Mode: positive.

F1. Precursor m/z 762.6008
184.0739: 100 "C5H15NO4P+"
185.0761: 13
624.4985: 13 "C33H71NO7P+"
623.4938: 12
762.6039: 9 "precursor"
759.5576: 8
758.5617: 7
621.3964: 6
467.7542: 6
571.3865: 5
115.0739: 5
283.2788: 5
101.0710: 5
86.0946: 5
102.0661: 5
242.8586: 5
117.0850: 5
147.0228: 5
186.0827: 4
140.0666: 4
579.5438: 4
421.2750: 4
701.4127: 4
236.8983: 4
346.8538: 4
577.5326: 4
539.3936: 4
174.1879: 4
403.3221: 4
250.1774: 4
215.1307: 4
759.0229: 4
268.8435: 4
418.2202: 4
524.3643: 4
546.6476: 4
Best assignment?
[M+H]+ of PC 34:0, C42H84NO8P (rule-based lipid annotation). tR 9.6 min.

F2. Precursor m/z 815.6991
184.0728: 100 "C5H15NO4P+"
207.9958: 17
185.0765: 13
234.9046: 9
207.9664: 9
372.1744: 8
215.1598: 7
195.0027: 7
350.7408: 7
504.3100: 7
157.1209: 7
633.6310: 7
126.0007: 7
216.1932: 6
351.8175: 6
374.2328: 6
375.0176: 6
756.4182: 6
266.2910: 6
755.5984: 6
794.6007: 6
273.1959: 6 "C17H25N2O+"
302.9469: 6
539.4027: 6
199.1017: 6
450.8842: 6
186.0714: 6
483.1888: 6
554.9235: 6
210.2228: 5 "C14H28N+"
557.3377: 5
776.9758: 5
271.0382: 5
469.4452: 5
307.1409: 5 "C12H24N2O5P+"
722.7948: 5
Annotation?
Level 3: SM 42:1;O2 | C47H95N2O6P | [M+H]+. Only the total of carbons and double bonds is known. tR 8.1 min.

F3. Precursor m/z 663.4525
495.2638: 100 "C30H40O4P+"
551.3275: 66 "C34H48O4P+"
607.3912: 46 "C38H56O4P+ (loss of C4H8)"
496.2657: 32
552.3351: 27 "C34H49O4P+•"
439.2014: 23 "C26H32O4P+"
608.3951: 18
440.2018: 11
383.1409: 10 "C22H24O4P+"
663.4548: 8 "precursor"
284.8100: 8
553.3267: 7
660.4724: 6
494.2834: 6
609.4045: 6
307.1132: 5
353.7704: 5
134.9987: 5
467.0238: 5
496.1741: 5
97.1013: 5
156.0166: 4
251.0554: 4
497.2689: 4
661.4024: 4
99.0799: 4
87.0453: 4
185.0782: 4
263.1700: 4
392.2375: 4
495.0191: 4
417.2452: 4
208.9193: 4
133.0886: 4
242.2767: 4
321.8687: 4
Which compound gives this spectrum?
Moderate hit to Tris(2,4-di-tert-butylphenyl)phosphate, CC(C)(C)c1ccc(OP(=O)(Oc2ccc(C(C)(C)C)cc2C(C)(C)C)Oc2ccc(C(C)(C)C)cc2C(C)(C)C)c(C(C)(C)C)c1; C42H63O4P as [M+H]+. The formula is firmer than the structure. Compound class: Organic acids and derivatives / Organic phosphoric acids and derivatives. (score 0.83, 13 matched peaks). tR 9.6 min.

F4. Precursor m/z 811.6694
184.0734: 100 "C5H15NO4P+"
157.1233: 19 "C9H17O2+"
303.0924: 11
147.0590: 11
221.0074: 10
377.1188: 10
378.2662: 9
203.0453: 9 "C10H7N2O3+"
226.9513: 9
231.1571: 9
794.0297: 9
737.4803: 8
438.4519: 8
653.4437: 8
803.6708: 8
267.2847: 8
751.4954: 8
124.9987: 8 "C4HN2O3+"
207.9905: 8
622.2146: 7
317.8336: 7
411.7695: 7
481.0374: 7
537.3874: 7
797.4727: 7
354.9491: 7
450.8253: 7
750.6401: 7
535.3296: 7
109.1039: 6
400.7515: 6
629.2805: 6
159.1357: 6
185.0836: 6
459.7921: 6
576.2485: 6
Which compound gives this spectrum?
[M+H]+ of SM 42:3;O2, C47H91N2O6P (rule-based lipid annotation). Sum composition; the individual chains are not resolved. tR 8.1 min.

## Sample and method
Organism or sample type: Mus musculus
Instrument: maXis
Preparation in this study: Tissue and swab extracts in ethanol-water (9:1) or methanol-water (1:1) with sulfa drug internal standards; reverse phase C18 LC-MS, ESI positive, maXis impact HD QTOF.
Sex: female
Method: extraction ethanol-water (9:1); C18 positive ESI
Extract: ethanol-water (9:1)
Health: healthy
Genotype: germ free
Data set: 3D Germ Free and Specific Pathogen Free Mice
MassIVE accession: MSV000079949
